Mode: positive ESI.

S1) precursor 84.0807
54.0408 (2), 55.0543 (3, C4H7+ (loss of CH3N)), 56.0495 (13, C3H6N+ (loss of C2H4)), 61.0799 (3), 84.0807 (100, C5H10N+ precursor)
Assignment: Ion C5H10N+, likely [M+H]+ of C5H9N; structure open. RT = 8.8 min.
Chance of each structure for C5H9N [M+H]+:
- 0.30 Pentanenitrile, CCCCC#N
- 0.10 2-methyl-1-azabicyclo[1.1.1]pentane, CC1C2CN1C2
- 0.06 2-Methylbutyronitrile, CCC(C)C#N
- 0.54 something else

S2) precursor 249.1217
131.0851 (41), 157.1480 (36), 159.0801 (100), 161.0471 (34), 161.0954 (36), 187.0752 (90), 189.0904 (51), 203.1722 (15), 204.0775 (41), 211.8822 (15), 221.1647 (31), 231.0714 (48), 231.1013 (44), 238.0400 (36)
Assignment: Unknown. RT = 8.8 min

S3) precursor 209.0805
59.0493 (46, C3H7O+), 84.9596 (67), 91.0541 (20, C7H7+), 93.0334 (21, C6H5O+), 93.0698 (21, C7H9+), 101.0597 (19, C5H9O2+), 106.0413 (54, C7H6O+•), 121.0647 (70, C8H9O+ (loss of C3H4O3)), 125.0597 (21, C7H9O2+ (loss of C4H4O2)), 149.0598 (100, C9H9O2+ (loss of C2H4O2)), 153.0907 (18, C9H13O2+ (loss of C2O2)), 177.0543 (52, C10H9O3+ (loss of CH4O)), 181.0860 (20, C10H13O3+ (loss of CO)), 209.0801 (32, C11H13O4+ precursor)
Assignment: The ion is C11H13O4+. RT = 8.8 min.
Chance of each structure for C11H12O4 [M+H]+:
- 0.19 Sinapaldehyde, COc1cc(C=CC=O)cc(OC)c1O
- 0.06 Methyl ferulate, COC(=O)C=Cc1ccc(O)c(OC)c1
- 0.75 something else

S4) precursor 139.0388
56.9650 (32), 65.0386 (17, C5H5+ (loss of C2H2O3)), 81.0696 (9), 83.0490 (22, C5H7O+ (loss of C2O2)), 93.0335 (23, C6H5O+ (loss of CH2O2)), 93.0696 (17), 95.0490 (85, C6H7O+ (loss of CO2)), 98.9614 (24), 111.0439 (82, C6H7O2+ (loss of CO)), 116.9717 (11), 121.0282 (39, C7H5O2+ (loss of H2O)), 121.1008 (14), 125.0232 (9, C6H5O3+ (loss of CH2)), 139.0388 (100, C7H7O3+ precursor)
Assignment: The ion is C7H7O3+. RT = 8.8 min

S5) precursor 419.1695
123.0438 (18, C7H7O2+), 159.0804 (23, C11H11O+), 167.0700 (34, C9H11O3+), 183.0650 (68, C9H11O4+), 187.0751 (33, C12H11O2+), 199.0751 (12, C13H11O2+), 216.0780 (14, C13H12O3+•), 217.0857 (59, C13H13O3+), 218.0932 (50, C13H14O3+•), 219.1011 (100, C13H15O3+), 231.1012 (97, C14H15O3+), 249.1119 (63, C14H17O4+), 277.0854 (12), 337.1065 (13, C20H17O5+ (loss of C2H10O3))
Assignment: Ion C22H27O8+, likely [M+H]+ of C22H26O8; structure open. RT = 8.8 min.
Chance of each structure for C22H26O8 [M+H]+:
- 0.30 syringaresinol, COc1cc(C2OCC3C(c4cc(OC)c(O)c(OC)c4)OCC23)cc(OC)c1O
- 0.08 COc1cc2c(c(OC)c1O)C1c3c(cc(OC)c(O)c3OC)OCC(C2)C1CO
- 0.04 COc1cc2c(c(OC)c1O)OCC1Cc3cc(OC)c(O)c(OC)c3C2C1CO
- 0.58 something else

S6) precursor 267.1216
131.0854 (8, C10H11+), 157.0647 (4, C11H9O+), 159.0802 (23, C11H11O+), 161.0958 (6, C11H13O+), 187.0751 (16, C12H11O2+ (loss of C2H8O3)), 189.0907 (9, C12H13O2+ (loss of C2H6O3)), 204.0778 (8), 219.1015 (6, C13H15O3+ (loss of CH4O2)), 221.1167 (4, C13H17O3+ (loss of CH2O2)), 231.1012 (9, C14H15O3+ (loss of 2 H2O)), 249.1117 (100, C14H17O4+ (loss of H2O)), 250.1150 (9)
Assignment: Ion C14H19O5+, likely [M+H]+ of C14H18O5; structure open. RT = 8.8 min

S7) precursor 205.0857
55.9484 (4), 57.0209 (5), 57.0699 (8, C4H9+), 60.0625 (5), 87.0440 (7, C4H7O2+), 109.1008 (7), 131.9922 (9), 145.9293 (11), 149.0231 (100, C8H5O3+ (loss of C4H8)), 150.8080 (12), 158.9932 (8), 163.9398 (10)
Assignment: The ion is C12H13O3+. RT = 8.9 min.
Chance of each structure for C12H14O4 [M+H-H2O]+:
- 0.24 Diethyl phthalate, CCOC(=O)c1ccccc1C(=O)OCC
- 0.07 Monobutyl phthalate, CCCCOC(=O)c1ccccc1C(=O)O
- 0.69 something else

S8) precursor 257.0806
95.0490 (12, C6H7O+), 107.0490 (31, C7H7O+), 119.0490 (47, C8H7O+), 123.0438 (100, C7H7O2+), 124.0473 (4), 135.0438 (24, C8H7O2+), 147.0438 (13, C9H7O2+), 229.0854 (11, C14H13O3+ (loss of CO)), 239.0701 (6, C15H11O3+ (loss of H2O)), 257.0800 (4, C15H13O4+ precursor)
Assignment: Ion C15H13O4+, likely [M+H]+ of C15H12O4; structure open. RT = 8.9 min

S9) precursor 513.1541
103.8986 (6), 104.9315 (15), 105.9803 (16), 105.9868 (9), 107.0490 (100, C7H7O+), 108.1331 (16), 123.0441 (26, C7H7O2+), 181.0495 (7, C9H9O4+), 215.0709 (20, C13H11O3+), 239.0703 (7, C15H11O3+), 255.0656 (21, C15H11O4+), 267.0658 (5), 331.0968 (19, C21H15O4+), 359.0891 (25)
Assignment: The ion is C30H25O8+. RT = 8.9 min

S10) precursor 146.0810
82.0651 (14, C5H8N+ (loss of CH2O2 + H2O)), 100.0754 (99, C5H10NO+ (loss of CH2O2)), 103.9552 (4), 105.9534 (13), 123.9642 (5), 128.0700 (9, C6H10NO2+ (loss of H2O)), 146.0807 (100, C6H12NO3+ precursor)
Assignment: Ion C6H12NO3+, likely [M+H]+ of C6H11NO3; structure open. Class: Carboxylic acids and derivatives. RT = 8.9 min.
Chance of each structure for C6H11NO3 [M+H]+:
- 0.07 CN1CC(O)CC1C(=O)O
- 0.06 O=C(O)C1CCC(O)CN1
- 0.87 something else

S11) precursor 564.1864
107.0490 (91, C7H7O+), 123.0438 (100, C7H7O2+), 139.0386 (20, C7H7O3+), 147.0439 (17, C9H7O2+), 163.0387 (18, C9H7O3+), 167.0700 (32, C9H11O3+), 215.0703 (25, C13H11O3+), 231.0654 (18, C13H11O4+), 241.0491 (59, C14H9O4+), 255.0649 (31, C15H11O4+), 259.0599 (23, C14H11O5+), 271.0595 (31, C15H11O5+), 283.0598 (34, C16H11O5+), 359.0906 (22, C22H15O5+)
Assignment: Ion C30H30NO10+, likely [M+NH4]+ of C30H26O10; structure open. RT = 8.9 min

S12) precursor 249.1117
129.0697 (8, C10H9+), 131.0855 (17, C10H11+), 157.0648 (8, C11H9O+ (loss of C3H8O3)), 159.0803 (37, C11H11O+ (loss of C3H6O3)), 161.0959 (28, C11H13O+ (loss of C3H4O3)), 171.0803 (8, C12H11O+ (loss of C2H6O3)), 187.0751 (28, C12H11O2+ (loss of C2H6O2)), 189.0910 (16, C12H13O2+ (loss of C2H4O2)), 199.0749 (6, C13H11O2+ (loss of CH6O2)), 204.0783 (16, C12H12O3+•), 216.0777 (6, C13H12O3+•), 221.1166 (6, C13H17O3+ (loss of CO)), 231.1014 (16, C14H15O3+ (loss of H2O)), 249.1118 (100, C14H17O4+ precursor)
Assignment: The ion is C14H17O4+. RT = 8.9 min

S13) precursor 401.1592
95.0490 (14, C6H7O+), 123.0438 (21, C7H7O2+), 151.0392 (18, C8H7O3+), 159.0804 (14, C11H11O+), 167.0704 (24, C9H11O3+), 183.0647 (57, C9H11O4+), 187.0749 (29, C12H11O2+), 216.0778 (19, C13H12O3+•), 217.0856 (54, C13H13O3+), 218.0933 (64, C13H14O3+•), 219.1010 (73, C13H15O3+), 231.1012 (100, C14H15O3+), 277.0872 (15), 337.1060 (12, C20H17O5+ (loss of C2H8O2))
Assignment: The ion is C22H25O7+. RT = 8.9 min.
Chance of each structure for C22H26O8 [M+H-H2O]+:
- 0.07 COc1cc2c(c(OC)c1O)C1c3c(cc(OC)c(O)c3OC)OCC(C2)C1CO
- 0.05 syringaresinol, COc1cc(C2OCC3C(c4cc(OC)c(O)c(OC)c4)OCC23)cc(OC)c1O
- 0.88 something else

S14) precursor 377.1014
107.0490 (100, C7H7O+), 119.0489 (6, C8H7O+), 123.0437 (7, C7H7O2+), 133.0648 (8, C9H9O+), 137.0591 (8, C8H9O2+), 147.0431 (10, C9H7O2+), 162.0672 (14, C10H10O2+•), 167.0704 (7), 181.0491 (13, C9H9O4+), 243.0650 (7, C14H11O4+), 271.0602 (26, C15H11O5+), 283.0586 (7), 331.0961 (30, C21H15O4+ (loss of CH2O2)), 359.0896 (13, C22H15O5+ (loss of H2O))
Assignment: The ion is C22H17O6+. RT = 8.9 min

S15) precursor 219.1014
129.0698 (9, C10H9+ (loss of C3H6O3)), 131.0855 (19, C10H11+ (loss of C3H4O3)), 141.0697 (10, C11H9+ (loss of C2H6O3)), 157.0648 (11, C11H9O+ (loss of C2H6O2)), 159.0804 (24, C11H11O+ (loss of C2H4O2)), 169.0647 (10, C12H9O+ (loss of CH6O2)), 174.0675 (30, C11H10O2+•), 175.0751 (9, C11H11O2+ (loss of C2H4O)), 186.0670 (7), 189.0909 (100, C12H13O2+ (loss of CH2O)), 190.0943 (9), 191.1069 (8, C12H15O2+ (loss of CO)), 201.0909 (35, C13H13O2+ (loss of H2O)), 219.1014 (74, C13H15O3+ precursor)
Assignment: The ion is C13H15O3+. RT = 9.0 min

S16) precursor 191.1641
57.0700 (17, C4H9+), 59.0493 (100, C3H7O+), 73.0647 (11, C4H9O+), 101.0595 (12, C5H9O2+ (loss of C5H14O)), 105.9626 (9), 131.0491 (6), 149.0234 (9), 149.9527 (6)
Assignment: Ion C10H23O3+, likely [M+H]+ of C10H22O3; structure open. Class: Organooxygen compounds. RT = 9.0 min.
Chance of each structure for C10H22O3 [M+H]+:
- 0.17 1-(1-butoxypropan-2-yloxy)propan-2-ol, CCCCOCC(C)OCC(C)O
- 0.03 3-(3-butoxypropoxy)propan-1-ol, CCCCOCCCOCCCO (in silico)
- 0.80 something else

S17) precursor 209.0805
59.0494 (32, C3H7O+), 84.9597 (48), 91.0541 (15, C7H7+), 93.0334 (27, C6H5O+), 93.0698 (19, C7H9+), 106.0412 (56, C7H6O+•), 121.0647 (87, C8H9O+ (loss of C3H4O3)), 125.0595 (17, C7H9O2+ (loss of C4H4O2)), 149.0596 (100, C9H9O2+ (loss of C2H4O2)), 153.0911 (19, C9H13O2+ (loss of C2O2)), 177.0544 (45, C10H9O3+ (loss of CH4O)), 181.0860 (17, C10H13O3+ (loss of CO)), 191.0702 (17, C11H11O3+ (loss of H2O)), 209.0808 (26, C11H13O4+ precursor)
Assignment: The ion is C11H13O4+. RT = 9.0 min

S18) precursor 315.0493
91.0540 (9), 92.0574 (6), 137.0232 (11, C7H5O3+), 149.0232 (5, C8H5O3+), 149.0598 (11), 269.0440 (12, C15H9O5+ (loss of CH2O2)), 287.0551 (12, C15H11O6+ (loss of CO)), 297.0389 (100, C16H9O6+ (loss of H2O)), 298.0417 (8), 315.0490 (16, C16H11O7+ precursor)
Assignment: Ion C16H11O7+, likely [M+H]+ of C16H10O7; structure open. RT = 9.0 min

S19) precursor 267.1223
98.9840 (6), 129.0698 (6, C10H9+), 131.0857 (10, C10H11+), 159.0802 (22, C11H11O+), 161.0959 (4, C11H13O+), 171.0805 (4, C12H11O+ (loss of C2H8O4)), 187.0755 (18, C12H11O2+ (loss of C2H8O3)), 189.0904 (11, C12H13O2+ (loss of C2H6O3)), 204.0775 (11, C12H12O3+•), 219.1018 (5, C13H15O3+ (loss of CH4O2)), 221.1180 (4), 231.1017 (9, C14H15O3+ (loss of 2 H2O)), 249.1118 (100, C14H17O4+ (loss of H2O)), 250.1152 (11)
Assignment: Ion C14H19O5+, likely [M+H]+ of C14H18O5; structure open. RT = 9.0 min

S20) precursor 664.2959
163.0388 (18, C9H7O3+), 167.0700 (70, C9H11O3+), 173.0597 (19, C11H9O2+), 205.0857 (30, C12H13O3+), 217.0855 (42, C13H13O3+), 247.0962 (39, C14H15O4+), 249.1122 (24, C14H17O4+), 291.1008 (20, C19H15O3+), 307.0957 (20, C19H15O4+), 323.1270 (18, C20H19O4+), 330.1090 (58, C18H18O6+•), 351.1223 (29, C21H19O5+), 383.1478 (100, C22H23O6+), 427.1745 (55, C24H27O7+)
Assignment: Ion C33H46NO13+, likely [M+NH4]+ of C33H42O13; structure open. RT = 9.0 min

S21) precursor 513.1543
107.0490 (100, C7H7O+), 119.0490 (6, C8H7O+), 123.0439 (22, C7H7O2+), 147.0439 (7, C9H7O2+), 163.0388 (4, C9H7O3+), 215.0700 (18, C13H11O3+), 225.0544 (4, C14H9O3+), 239.0700 (8, C15H11O3+), 255.0648 (20, C15H11O4+), 267.0646 (8, C16H11O4+), 331.0955 (21, C21H15O4+), 349.1057 (5, C21H17O5+), 359.0903 (23, C22H15O5+), 361.1063 (4, C22H17O5+)
Assignment: Ion C30H25O8+, likely [M+H]+ of C30H24O8; structure open. RT = 9.1 min

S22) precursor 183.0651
77.0384 (18, C6H5+), 95.0490 (100, C6H7O+ (loss of C3H4O3)), 96.0524 (4), 97.9686 (10), 98.9841 (5), 113.9635 (36), 123.0438 (65, C7H7O2+ (loss of C2H4O2)), 140.0466 (29, C7H8O3+•), 141.9586 (12), 155.0699 (36, C8H11O3+ (loss of CO)), 183.0652 (10, C9H11O4+ precursor)
Assignment: The ion is C9H11O4+. RT = 9.1 min

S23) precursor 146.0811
82.0650 (17, C5H8N+ (loss of CH2O2 + H2O)), 86.0598 (4, C4H8NO+ (loss of C2H4O2)), 100.0756 (97, C5H10NO+ (loss of CH2O2)), 103.9554 (7), 105.9537 (12), 128.0702 (8, C6H10NO2+ (loss of H2O)), 146.0810 (100, C6H12NO3+ precursor)
Assignment: Ion C6H12NO3+, likely [M+H]+ of C6H11NO3; structure open. RT = 9.1 min.
Chance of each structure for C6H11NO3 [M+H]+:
- 0.06 CN1CC(O)CC1C(=O)O
- 0.06 O=C(O)C1CCC(O)CN1
- 0.03 O=C(O)C1CC(O)CCN1
- 0.85 something else

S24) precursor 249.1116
118.0775 (21, C9H10+•), 129.0695 (7, C10H9+), 131.0857 (11, C10H11+), 157.0647 (5, C11H9O+ (loss of C3H8O3)), 159.0803 (31, C11H11O+ (loss of C3H6O3)), 160.1244 (6), 161.0959 (100, C11H13O+ (loss of C3H4O3)), 162.0998 (7), 171.0798 (5, C12H11O+ (loss of C2H6O3)), 187.0754 (21, C12H11O2+ (loss of C2H6O2)), 189.0907 (11, C12H13O2+ (loss of C2H4O2)), 204.0784 (14, C12H12O3+•), 231.1012 (11, C14H15O3+ (loss of H2O)), 249.1119 (77, C14H17O4+ precursor)
Assignment: The ion is C14H17O4+. RT = 9.1 min

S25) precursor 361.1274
75.0260 (9), 107.0488 (62, C7H7O+), 119.0485 (9, C8H7O+), 137.0598 (9, C8H9O2+), 147.0437 (11, C9H7O2+), 151.0750 (11, C9H11O2+), 162.0674 (13, C10H10O2+•), 163.0385 (13, C9H7O3+), 165.0547 (23, C9H9O3+), 167.0700 (100, C9H11O3+), 179.0706 (25, C10H11O3+), 180.0781 (26, C10H12O3+•), 181.0500 (23, C9H9O4+), 239.0685 (7)
Assignment: The ion is C19H21O7+. RT = 9.1 min

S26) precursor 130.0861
75.0259 (4), 84.0806 (100, C5H10N+ (loss of CH2O2)), 85.0839 (4), 113.9635 (11), 130.0861 (53, C6H12NO2+ precursor)
Assignment: Ion C6H12NO2+, likely [M+H]+ of C6H11NO2; structure open. RT = 9.1 min

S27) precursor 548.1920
107.0489 (100, C7H7O+), 123.0438 (14, C7H7O2+), 147.0440 (5, C9H7O2+), 215.0698 (18, C13H11O3+), 217.0488 (6, C12H9O4+), 239.0698 (6, C15H11O3+), 241.0490 (39, C14H9O4+), 255.0647 (12, C15H11O4+), 259.0595 (20, C14H11O5+), 267.0645 (7, C16H11O4+), 271.0595 (19, C15H11O5+), 283.0594 (48, C16H11O5+), 331.0951 (8, C21H15O4+), 359.0900 (17, C22H15O5+)
Assignment: Ion C30H30NO9+, likely [M+NH4]+ of C30H26O9; structure open. RT = 9.1 min

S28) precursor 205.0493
121.0646 (35, C8H9O+ (loss of C3O3)), 135.0435 (16, C8H7O2+ (loss of C3H2O2)), 145.0646 (9), 149.0231 (36, C8H5O3+ (loss of C3H4O)), 149.0594 (53, C9H9O2+ (loss of C2O2)), 161.0599 (18, C10H9O2+ (loss of CO2)), 163.0386 (15, C9H7O3+ (loss of C2H2O)), 163.0748 (2), 163.9388 (2), 177.0544 (19, C10H9O3+ (loss of CO)), 205.0491 (100, C11H9O4+ precursor)
Assignment: The ion is C11H9O4+. RT = 9.1 min

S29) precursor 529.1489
107.0489 (100, C7H7O+), 111.0438 (17, C6H7O2+), 119.0488 (16, C8H7O+), 123.0437 (85, C7H7O2+), 135.0437 (24, C8H7O2+), 139.0386 (45, C7H7O3+), 147.0436 (17, C9H7O2+), 163.0385 (21, C9H7O3+), 215.0696 (17, C13H11O3+), 239.0696 (22, C15H11O3+), 243.0641 (13, C14H11O4+), 255.0645 (38, C15H11O4+), 267.0645 (19, C16H11O4+), 365.1006 (26, C21H17O6+)
Assignment: Ion C30H25O9+, likely [M+H]+ of C30H24O9; structure open. RT = 9.1 min

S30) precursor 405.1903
107.0489 (6, C7H7O+), 131.0490 (6, C9H7O+), 133.0645 (5, C9H9O+), 161.0594 (11, C10H9O2+), 163.0750 (20, C10H11O2+), 167.0699 (100, C9H11O3+), 168.0739 (4), 179.0699 (5, C10H11O3+), 181.0855 (5, C10H13O3+), 193.0856 (25, C11H13O3+)
Assignment: The ion is C22H29O7+. RT = 9.1 min

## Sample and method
The study covers: Aspergillaceae sp., Meruliaceae sp.
Instrument: Q Exactive Plus
Preparation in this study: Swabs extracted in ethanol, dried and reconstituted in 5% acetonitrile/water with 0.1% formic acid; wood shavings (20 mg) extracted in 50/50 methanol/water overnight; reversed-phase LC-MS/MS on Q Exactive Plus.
Material: unwetted wood shavings
Extract: 50/50 methanol/water
Title: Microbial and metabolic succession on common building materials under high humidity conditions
